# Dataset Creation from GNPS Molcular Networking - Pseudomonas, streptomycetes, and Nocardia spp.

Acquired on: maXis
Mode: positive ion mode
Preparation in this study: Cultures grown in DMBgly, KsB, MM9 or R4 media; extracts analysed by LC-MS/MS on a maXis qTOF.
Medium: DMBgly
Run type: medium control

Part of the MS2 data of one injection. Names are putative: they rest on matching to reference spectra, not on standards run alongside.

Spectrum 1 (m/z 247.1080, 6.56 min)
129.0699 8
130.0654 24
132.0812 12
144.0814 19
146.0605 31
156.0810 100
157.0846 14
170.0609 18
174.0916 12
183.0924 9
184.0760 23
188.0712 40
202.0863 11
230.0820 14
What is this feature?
Ion C13H15N2O3+, likely [M+H]+ of C13H14N2O3; structure open. Estimated probability 0.92.
Candidates for C13H14N2O3 [M+H]+, with the chance of each: O=C(O)C1Cc2c([nH]c3ccccc23)C(CO)N1, p=0.43; 2-amino-5-(1H-indol-3-yl)-4-oxopentanoic acid, NC(CC(=O)Cc1c[nH]c2ccccc12)C(=O)O, p=0.04; something else, p=0.53
Peak assignments: 129.0699 = C10H9+; 130.0654 = C9H8N+; 132.0812 = C9H10N+; 144.0814 = C10H10N+; 146.0605 = C9H8NO+; 156.0810 = C11H10N+; 170.0609 = C11H8NO+; 174.0916 = C11H12NO+; 183.0924 = C12H11N2+; 184.0760 = C12H10NO+; 188.0712 = C11H10NO2+; 202.0863 = C12H12NO2+; 230.0820 = C13H12NO3+

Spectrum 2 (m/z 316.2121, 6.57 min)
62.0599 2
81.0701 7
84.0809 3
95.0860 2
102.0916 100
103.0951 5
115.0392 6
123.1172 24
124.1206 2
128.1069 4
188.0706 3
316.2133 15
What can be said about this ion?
Ion C16H30NO5+, likely [M+H]+ of C16H29NO5; structure open. Class: Fatty Acyls. Estimated probability 0.91.
Candidates for C16H29NO5 [M+H]+, with the chance of each: COC(=O)CCC(=O)OCCN1C(C)(C)CC(O)CC1(C)C, p=0.11; CC1(C)CC(OC(=O)CCCC(=O)O)CC(C)(C)N1CCO (in silico), p=0.03; COC(=O)CCC(=O)OC1CC(C)(C)N(CCO)C(C)(C)C1 (in silico), p=0.03; something else, p=0.83
Peak assignments: 81.0701 = C6H9+; 102.0916 = C5H12NO+; 115.0392 = C5H7O3+; 123.1172 = C9H15+; 316.2133 = C16H30NO5+ precursor

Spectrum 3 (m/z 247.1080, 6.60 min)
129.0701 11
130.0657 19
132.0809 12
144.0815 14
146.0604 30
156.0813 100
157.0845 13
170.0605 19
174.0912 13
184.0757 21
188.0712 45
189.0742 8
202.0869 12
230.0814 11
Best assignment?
Ion C13H15N2O3+, likely [M+H]+ of C13H14N2O3; structure open. Estimated probability 0.93.
Candidates for C13H14N2O3 [M+H]+, with the chance of each: O=C(O)C1Cc2c([nH]c3ccccc23)C(CO)N1, p=0.43; 2-amino-5-(1H-indol-3-yl)-4-oxopentanoic acid, NC(CC(=O)Cc1c[nH]c2ccccc12)C(=O)O, p=0.04; something else, p=0.53
Peak assignments: 129.0701 = C10H9+; 130.0657 = C9H8N+; 132.0809 = C9H10N+; 144.0815 = C10H10N+; 146.0604 = C9H8NO+; 156.0813 = C11H10N+; 170.0605 = C11H8NO+; 174.0912 = C11H12NO+; 184.0757 = C12H10NO+; 188.0712 = C11H10NO2+; 202.0869 = C12H12NO2+; 230.0814 = C13H12NO3+

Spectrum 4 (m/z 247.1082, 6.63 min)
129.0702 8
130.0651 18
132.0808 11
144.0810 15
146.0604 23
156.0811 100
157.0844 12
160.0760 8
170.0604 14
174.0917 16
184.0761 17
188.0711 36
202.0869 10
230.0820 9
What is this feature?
Ion C13H15N2O3+, likely [M+H]+ of C13H14N2O3; structure open. Estimated probability 0.92.
Candidates for C13H14N2O3 [M+H]+, with the chance of each: O=C(O)C1Cc2c([nH]c3ccccc23)C(CO)N1, p=0.43; 2-amino-5-(1H-indol-3-yl)-4-oxopentanoic acid, NC(CC(=O)Cc1c[nH]c2ccccc12)C(=O)O, p=0.04; something else, p=0.53
Peak assignments: 129.0702 = C10H9+; 130.0651 = C9H8N+; 132.0808 = C9H10N+; 144.0810 = C10H10N+; 146.0604 = C9H8NO+; 156.0811 = C11H10N+; 160.0760 = C10H10NO+; 170.0604 = C11H8NO+; 174.0917 = C11H12NO+; 184.0761 = C12H10NO+; 188.0711 = C11H10NO2+; 202.0869 = C12H12NO2+; 230.0820 = C13H12NO3+

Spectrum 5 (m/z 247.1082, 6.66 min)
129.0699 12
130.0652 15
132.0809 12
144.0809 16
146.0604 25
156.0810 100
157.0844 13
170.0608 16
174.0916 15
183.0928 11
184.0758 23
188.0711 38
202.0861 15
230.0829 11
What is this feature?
Ion C13H15N2O3+, likely [M+H]+ of C13H14N2O3; structure open. Estimated probability 0.92.
Candidates for C13H14N2O3 [M+H]+, with the chance of each: O=C(O)C1Cc2c([nH]c3ccccc23)C(CO)N1, p=0.43; 2-amino-5-(1H-indol-3-yl)-4-oxopentanoic acid, NC(CC(=O)Cc1c[nH]c2ccccc12)C(=O)O, p=0.04; something else, p=0.53
Peak assignments: 129.0699 = C10H9+; 130.0652 = C9H8N+; 132.0809 = C9H10N+; 144.0809 = C10H10N+; 146.0604 = C9H8NO+; 156.0810 = C11H10N+; 170.0608 = C11H8NO+; 174.0916 = C11H12NO+; 183.0928 = C12H11N2+; 184.0758 = C12H10NO+; 188.0711 = C11H10NO2+; 202.0861 = C12H12NO2+

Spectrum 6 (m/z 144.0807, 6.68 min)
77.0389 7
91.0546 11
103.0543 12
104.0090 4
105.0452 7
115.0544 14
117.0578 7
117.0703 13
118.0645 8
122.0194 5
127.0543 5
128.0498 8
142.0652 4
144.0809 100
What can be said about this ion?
Ion formula C10H10N+; adduct and structure open. Class: Indoles and derivatives. Estimated probability 1.00. Possibly an in-source product of 5.
Peak assignments: 77.0389 = C6H5+; 91.0546 = C7H7+; 103.0543 = C8H7+; 115.0544 = C9H7+; 117.0578 = C8H7N+•; 117.0703 = C9H9+; 118.0645 = C8H8N+; 127.0543 = C10H7+; 128.0498 = C9H6N+; 144.0809 = C10H10N+ precursor

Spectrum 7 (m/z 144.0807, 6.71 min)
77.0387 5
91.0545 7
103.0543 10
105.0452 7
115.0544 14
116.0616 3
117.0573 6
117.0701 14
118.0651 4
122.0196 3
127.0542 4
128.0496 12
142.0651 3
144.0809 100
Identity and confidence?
Ion formula C10H10N+; adduct and structure open. Class: Indoles and derivatives. Estimated probability 0.98. Possibly an in-source product of 5.
Peak assignments: 77.0387 = C6H5+; 91.0545 = C7H7+; 103.0543 = C8H7+; 115.0544 = C9H7+; 116.0616 = C9H8+•; 117.0573 = C8H7N+•; 117.0701 = C9H9+; 118.0651 = C8H8N+; 127.0542 = C10H7+; 128.0496 = C9H6N+; 144.0809 = C10H10N+ precursor

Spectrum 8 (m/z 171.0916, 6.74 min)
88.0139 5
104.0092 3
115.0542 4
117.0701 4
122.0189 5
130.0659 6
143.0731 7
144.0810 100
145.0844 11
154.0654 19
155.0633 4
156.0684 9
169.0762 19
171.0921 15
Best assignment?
Ion C11H11N2+, likely [M+H]+ of C11H10N2; structure open. Estimated probability 0.94.
Candidates for C11H10N2 [M+H]+, with the chance of each: 2,5-dihydro-1H-pyrido[4,3-b]indole, C1=Cc2[nH]c3ccccc3c2CN1, p=0.06; 3,9-dihydro-2H-pyrido[3,4-b]indole, C1=c2[nH]c3ccccc3c2=CCN1, p=0.05; something else, p=0.89
Peak assignments: 117.0701 = C9H9+; 130.0659 = C9H8N+; 144.0810 = C10H10N+; 154.0654 = C11H8N+; 171.0921 = C11H11N2+ precursor

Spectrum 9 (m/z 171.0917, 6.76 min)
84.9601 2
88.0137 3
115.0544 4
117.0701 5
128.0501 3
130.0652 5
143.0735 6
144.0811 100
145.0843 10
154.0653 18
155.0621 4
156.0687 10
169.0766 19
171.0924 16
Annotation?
Ion C11H11N2+, likely [M+H]+ of C11H10N2; structure open. Estimated probability 0.95.
Candidates for C11H10N2 [M+H]+, with the chance of each: 2,5-dihydro-1H-pyrido[4,3-b]indole, C1=Cc2[nH]c3ccccc3c2CN1, p=0.06; 3,9-dihydro-2H-pyrido[3,4-b]indole, C1=c2[nH]c3ccccc3c2=CCN1, p=0.05; something else, p=0.89
Peak assignments: 115.0544 = C9H7+; 117.0701 = C9H9+; 130.0652 = C9H8N+; 144.0811 = C10H10N+; 154.0653 = C11H8N+; 156.0687 = C10H8N2+•; 171.0924 = C11H11N2+ precursor

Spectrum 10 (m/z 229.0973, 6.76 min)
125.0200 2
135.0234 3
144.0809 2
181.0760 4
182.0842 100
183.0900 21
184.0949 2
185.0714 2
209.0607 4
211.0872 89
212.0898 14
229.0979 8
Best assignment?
Ion C13H13N2O2+, likely [M+H]+ of C13H12N2O2; structure open. Estimated probability 0.97.
Candidates for C13H12N2O2 [M+H]+, with the chance of each: 1-(9H-pyrido[3,4-b]indol-1-yl)ethane-1,2-diol, OCC(O)c1nccc2c1[nH]c1ccccc12, p=0.48; [1-(hydroxymethyl)-9H-pyrido[3,4-b]indol-3-yl]methanol, OCc1cc2c([nH]c3ccccc32)c(CO)n1, p=0.06; [6-(hydroxymethyl)-1H-benzo[f]benzimidazol-7-yl]methanol, OCc1cc2cc3nc[nH]c3cc2cc1CO, p=0.05; something else, p=0.41
Peak assignments: 182.0842 = C12H10N2+•; 211.0872 = C13H11N2O+; 229.0979 = C13H13N2O2+ precursor

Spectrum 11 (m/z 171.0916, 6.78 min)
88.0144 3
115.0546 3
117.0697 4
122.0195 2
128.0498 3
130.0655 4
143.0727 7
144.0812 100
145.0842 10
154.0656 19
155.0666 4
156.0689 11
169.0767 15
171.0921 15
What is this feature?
Ion C11H11N2+, likely [M+H]+ of C11H10N2; structure open. Estimated probability 0.95.
Candidates for C11H10N2 [M+H]+, with the chance of each: 2,5-dihydro-1H-pyrido[4,3-b]indole, C1=Cc2[nH]c3ccccc3c2CN1, p=0.06; 3,9-dihydro-2H-pyrido[3,4-b]indole, C1=c2[nH]c3ccccc3c2=CCN1, p=0.05; something else, p=0.89
Peak assignments: 117.0697 = C9H9+; 144.0812 = C10H10N+; 154.0656 = C11H8N+; 156.0689 = C10H8N2+•; 171.0921 = C11H11N2+ precursor

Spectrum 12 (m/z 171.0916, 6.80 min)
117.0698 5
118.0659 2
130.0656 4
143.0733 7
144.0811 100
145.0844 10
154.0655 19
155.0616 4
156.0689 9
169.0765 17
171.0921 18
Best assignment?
Ion C11H11N2+, likely [M+H]+ of C11H10N2; structure open. Estimated probability 0.95.
Candidates for C11H10N2 [M+H]+, with the chance of each: 2,5-dihydro-1H-pyrido[4,3-b]indole, C1=Cc2[nH]c3ccccc3c2CN1, p=0.06; 3,9-dihydro-2H-pyrido[3,4-b]indole, C1=c2[nH]c3ccccc3c2=CCN1, p=0.05; something else, p=0.89
Peak assignments: 117.0698 = C9H9+; 130.0656 = C9H8N+; 144.0811 = C10H10N+; 154.0655 = C11H8N+; 155.0616 = C10H7N2+; 171.0921 = C11H11N2+ precursor

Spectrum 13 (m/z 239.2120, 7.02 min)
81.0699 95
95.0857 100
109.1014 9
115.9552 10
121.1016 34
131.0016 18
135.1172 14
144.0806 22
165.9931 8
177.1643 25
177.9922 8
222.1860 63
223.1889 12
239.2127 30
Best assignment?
Ion C14H27N2O+, likely [M+H]+ of C14H26N2O; structure open. Estimated probability 0.80.
Peak assignments: 81.0699 = C6H9+; 95.0857 = C7H11+; 109.1014 = C8H13+; 121.1016 = C9H13+; 135.1172 = C10H15+; 177.1643 = C13H21+; 222.1860 = C14H24NO+; 239.2127 = C14H27N2O+ precursor

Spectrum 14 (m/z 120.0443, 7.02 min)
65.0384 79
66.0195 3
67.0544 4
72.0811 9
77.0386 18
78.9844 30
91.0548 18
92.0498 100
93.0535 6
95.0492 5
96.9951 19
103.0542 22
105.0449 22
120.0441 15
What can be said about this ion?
Ion formula C7H6NO+; adduct and structure open. Estimated probability 1.00.
Peak assignments: 65.0384 = C5H5+; 77.0386 = C6H5+; 92.0498 = C6H6N+; 120.0441 = C7H6NO+ precursor

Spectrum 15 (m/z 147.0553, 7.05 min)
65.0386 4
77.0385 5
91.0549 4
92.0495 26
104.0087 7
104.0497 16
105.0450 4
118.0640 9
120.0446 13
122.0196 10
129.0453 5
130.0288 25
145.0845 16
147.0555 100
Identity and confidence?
Ion C8H7N2O+, likely [M+H]+ of C8H6N2O; structure open. Estimated probability 0.98.
Peak assignments: 65.0386 = C5H5+; 77.0385 = C6H5+; 91.0549 = C7H7+; 92.0495 = C6H6N+; 104.0497 = C7H6N+; 105.0450 = C6H5N2+; 120.0446 = C7H6NO+; 129.0453 = C8H5N2+; 147.0555 = C8H7N2O+ precursor

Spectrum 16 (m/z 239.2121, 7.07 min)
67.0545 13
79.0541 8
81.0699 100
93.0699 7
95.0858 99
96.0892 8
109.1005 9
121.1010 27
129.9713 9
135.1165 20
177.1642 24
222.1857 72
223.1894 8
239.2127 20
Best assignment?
Ion C14H27N2O+, likely [M+H]+ of C14H26N2O; structure open. Estimated probability 0.80.
Peak assignments: 67.0545 = C5H7+; 79.0541 = C6H7+; 81.0699 = C6H9+; 93.0699 = C7H9+; 95.0858 = C7H11+; 109.1005 = C8H13+; 121.1010 = C9H13+; 135.1165 = C10H15+; 177.1642 = C13H21+; 222.1857 = C14H24NO+; 239.2127 = C14H27N2O+ precursor

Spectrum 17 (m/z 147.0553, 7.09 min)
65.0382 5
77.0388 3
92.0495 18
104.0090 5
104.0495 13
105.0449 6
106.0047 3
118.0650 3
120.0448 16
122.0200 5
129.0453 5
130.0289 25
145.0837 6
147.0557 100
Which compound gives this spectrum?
Ion C8H7N2O+, likely [M+H]+ of C8H6N2O; structure open. Estimated probability 0.99.
Peak assignments: 65.0382 = C5H5+; 77.0388 = C6H5+; 92.0495 = C6H6N+; 104.0495 = C7H6N+; 105.0449 = C6H5N2+; 120.0448 = C7H6NO+; 129.0453 = C8H5N2+; 147.0557 = C8H7N2O+ precursor

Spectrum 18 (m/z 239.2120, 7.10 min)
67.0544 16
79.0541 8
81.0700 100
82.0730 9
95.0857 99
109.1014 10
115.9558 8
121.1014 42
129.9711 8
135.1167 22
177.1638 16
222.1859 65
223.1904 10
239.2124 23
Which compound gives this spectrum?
Ion C14H27N2O+, likely [M+H]+ of C14H26N2O; structure open. Estimated probability 0.80.
Peak assignments: 67.0544 = C5H7+; 79.0541 = C6H7+; 81.0700 = C6H9+; 95.0857 = C7H11+; 109.1014 = C8H13+; 121.1014 = C9H13+; 135.1167 = C10H15+; 177.1638 = C13H21+; 222.1859 = C14H24NO+; 239.2124 = C14H27N2O+ precursor

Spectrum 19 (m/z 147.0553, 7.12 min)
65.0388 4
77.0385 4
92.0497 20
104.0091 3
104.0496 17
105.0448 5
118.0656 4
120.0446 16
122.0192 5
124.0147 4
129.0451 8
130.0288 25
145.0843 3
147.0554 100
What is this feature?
Ion C8H7N2O+, likely [M+H]+ of C8H6N2O; structure open. Estimated probability 0.99.
Peak assignments: 65.0388 = C5H5+; 77.0385 = C6H5+; 92.0497 = C6H6N+; 104.0496 = C7H6N+; 105.0448 = C6H5N2+; 120.0446 = C7H6NO+; 129.0451 = C8H5N2+; 147.0554 = C8H7N2O+ precursor

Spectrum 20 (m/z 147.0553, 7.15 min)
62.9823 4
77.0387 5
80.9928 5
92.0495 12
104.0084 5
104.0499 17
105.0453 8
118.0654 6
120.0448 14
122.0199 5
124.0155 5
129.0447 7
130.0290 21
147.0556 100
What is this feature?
Ion C8H7N2O+, likely [M+H]+ of C8H6N2O; structure open. Estimated probability 0.99.
Peak assignments: 77.0387 = C6H5+; 92.0495 = C6H6N+; 104.0499 = C7H6N+; 105.0453 = C6H5N2+; 120.0448 = C7H6NO+; 129.0447 = C8H5N2+; 147.0556 = C8H7N2O+ precursor

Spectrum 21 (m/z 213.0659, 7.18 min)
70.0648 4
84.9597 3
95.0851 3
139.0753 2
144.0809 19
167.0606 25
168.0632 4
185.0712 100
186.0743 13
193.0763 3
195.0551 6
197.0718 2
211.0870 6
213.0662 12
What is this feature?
Ion C12H9N2O2+, likely [M+H]+ of C12H8N2O2; structure open. Estimated probability 0.99.
Candidates for C12H8N2O2 [M+H]+, with the chance of each: 9H-pyrido[3,4-b]indole-3-carboxylic acid, O=C(O)c1cc2c(cn1)[nH]c1ccccc12, p=0.13; something else, p=0.87
Peak assignments: 167.0606 = C11H7N2+; 185.0712 = C11H9N2O+; 195.0551 = C12H7N2O+; 213.0662 = C12H9N2O2+ precursor

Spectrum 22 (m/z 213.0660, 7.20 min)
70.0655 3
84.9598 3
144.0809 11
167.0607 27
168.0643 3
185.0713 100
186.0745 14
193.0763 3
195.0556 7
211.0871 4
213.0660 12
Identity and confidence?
Ion C12H9N2O2+, likely [M+H]+ of C12H8N2O2; structure open. Estimated probability 0.99.
Candidates for C12H8N2O2 [M+H]+, with the chance of each: 9H-pyrido[3,4-b]indole-3-carboxylic acid, O=C(O)c1cc2c(cn1)[nH]c1ccccc12, p=0.13; something else, p=0.87
Peak assignments: 167.0607 = C11H7N2+; 185.0713 = C11H9N2O+; 195.0556 = C12H7N2O+; 213.0660 = C12H9N2O2+ precursor

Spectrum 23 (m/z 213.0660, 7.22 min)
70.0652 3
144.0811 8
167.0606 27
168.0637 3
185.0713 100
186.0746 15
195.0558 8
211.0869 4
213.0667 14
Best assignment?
Ion C12H9N2O2+, likely [M+H]+ of C12H8N2O2; structure open. Estimated probability 1.00.
Candidates for C12H8N2O2 [M+H]+, with the chance of each: 9H-pyrido[3,4-b]indole-3-carboxylic acid, O=C(O)c1cc2c(cn1)[nH]c1ccccc12, p=0.13; something else, p=0.87
Peak assignments: 167.0606 = C11H7N2+; 185.0713 = C11H9N2O+; 195.0558 = C12H7N2O+; 213.0667 = C12H9N2O2+ precursor

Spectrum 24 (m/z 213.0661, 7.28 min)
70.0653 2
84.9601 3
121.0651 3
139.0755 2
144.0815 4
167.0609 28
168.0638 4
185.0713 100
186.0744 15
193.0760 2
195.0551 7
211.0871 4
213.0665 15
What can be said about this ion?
Ion C12H9N2O2+, likely [M+H]+ of C12H8N2O2; structure open. Estimated probability 0.99.
Candidates for C12H8N2O2 [M+H]+, with the chance of each: 9H-pyrido[3,4-b]indole-3-carboxylic acid, O=C(O)c1cc2c(cn1)[nH]c1ccccc12, p=0.13; something else, p=0.87
Peak assignments: 167.0609 = C11H7N2+; 185.0713 = C11H9N2O+; 195.0551 = C12H7N2O+; 213.0665 = C12H9N2O2+ precursor

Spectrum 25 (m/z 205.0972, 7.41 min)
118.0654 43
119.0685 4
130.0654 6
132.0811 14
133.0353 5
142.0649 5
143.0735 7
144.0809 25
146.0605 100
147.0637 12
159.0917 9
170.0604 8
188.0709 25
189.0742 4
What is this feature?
[M+H]+ of Tryptophan (C11H12N2O2); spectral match. c1ccc2c(CC(N)C(=O)O)c[nH]c2c1. Belongs to Indoles and derivatives.
Peak assignments: 118.0654 = C8H8N+; 130.0654 = C9H8N+ indolylmethyl (quinolinium); 132.0811 = C9H10N+; 142.0649 = C10H8N+; 144.0809 = C10H10N+; 146.0605 = C9H8NO+; 159.0917 = C10H11N2+ tryptophan immonium; 170.0604 = C11H8NO+; 188.0709 = C11H10NO2+

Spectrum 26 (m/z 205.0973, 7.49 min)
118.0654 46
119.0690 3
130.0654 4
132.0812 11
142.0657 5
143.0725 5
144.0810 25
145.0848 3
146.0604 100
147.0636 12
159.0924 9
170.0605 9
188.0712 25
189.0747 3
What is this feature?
Level 2: Tryptophan | C11H12N2O2 | [M+H]+ | NC(Cc1c[nH]c2ccccc12)C(=O)O A positional isomer or stereoisomer could give the same spectrum. Compound class: Organoheterocyclic compounds / Indoles and derivatives.
Peak assignments: 118.0654 = C8H8N+; 130.0654 = C9H8N+ indolylmethyl (quinolinium); 132.0812 = C9H10N+; 142.0657 = C10H8N+; 144.0810 = C10H10N+; 146.0604 = C9H8NO+; 159.0924 = C10H11N2+ tryptophan immonium; 170.0605 = C11H8NO+; 188.0712 = C11H10NO2+

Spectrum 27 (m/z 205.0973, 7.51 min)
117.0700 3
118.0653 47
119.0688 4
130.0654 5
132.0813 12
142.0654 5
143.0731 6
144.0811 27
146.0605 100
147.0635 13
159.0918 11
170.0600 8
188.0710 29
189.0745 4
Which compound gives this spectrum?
[M+H]+, C11H12N2O2, NC(Cc1c[nH]c2ccccc12)C(=O)O, Tryptophan [level 2] A positional isomer or stereoisomer could give the same spectrum. Belongs to Organoheterocyclic compounds / Indoles and derivatives.
Peak assignments: 117.0700 = C9H9+; 118.0653 = C8H8N+; 130.0654 = C9H8N+ indolylmethyl (quinolinium); 132.0813 = C9H10N+; 142.0654 = C10H8N+; 144.0811 = C10H10N+; 146.0605 = C9H8NO+; 159.0918 = C10H11N2+ tryptophan immonium; 170.0600 = C11H8NO+; 188.0710 = C11H10NO2+

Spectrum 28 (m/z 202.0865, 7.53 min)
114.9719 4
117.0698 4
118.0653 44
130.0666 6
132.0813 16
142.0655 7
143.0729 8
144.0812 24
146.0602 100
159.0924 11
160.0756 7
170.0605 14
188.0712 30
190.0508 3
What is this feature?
Ion formula probably C12H12NO2+. Estimated probability 0.78.
Peak assignments: 118.0653 = C8H8N+; 132.0813 = C9H10N+; 142.0655 = C10H8N+; 144.0812 = C10H10N+; 146.0602 = C9H8NO+; 160.0756 = C10H10NO+; 170.0605 = C11H8NO+; 188.0712 = C11H10NO2+

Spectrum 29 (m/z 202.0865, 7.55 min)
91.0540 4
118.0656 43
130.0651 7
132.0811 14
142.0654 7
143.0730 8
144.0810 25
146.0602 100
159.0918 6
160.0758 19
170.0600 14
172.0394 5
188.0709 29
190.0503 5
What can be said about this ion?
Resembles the [M+H-H2O]+ spectrum of Indolelactic acid (O=C(O)C(O)Cc1c[nH]c2ccccc12, m/z 188.0706); the precursor differs by +CH2. That gives C12H12NO2+. Treat the relationship as a lead only.
Peak assignments: 91.0540 = C7H7+; 118.0656 = C8H8N+; 130.0651 = C9H8N+; 132.0811 = C9H10N+; 142.0654 = C10H8N+; 144.0810 = C10H10N+; 146.0602 = C9H8NO+; 160.0758 = C10H10NO+; 170.0600 = C11H8NO+; 188.0709 = C11H10NO2+

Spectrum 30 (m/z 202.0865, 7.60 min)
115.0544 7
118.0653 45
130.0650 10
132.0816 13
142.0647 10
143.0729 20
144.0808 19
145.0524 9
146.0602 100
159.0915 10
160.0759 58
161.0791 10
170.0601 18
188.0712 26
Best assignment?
Ion formula probably C12H12NO2+. Estimated probability 0.78.
Peak assignments: 115.0544 = C9H7+; 118.0653 = C8H8N+; 130.0650 = C9H8N+; 132.0816 = C9H10N+; 142.0647 = C10H8N+; 143.0729 = C10H9N+•; 144.0808 = C10H10N+; 146.0602 = C9H8NO+; 160.0759 = C10H10NO+; 170.0601 = C11H8NO+; 188.0712 = C11H10NO2+
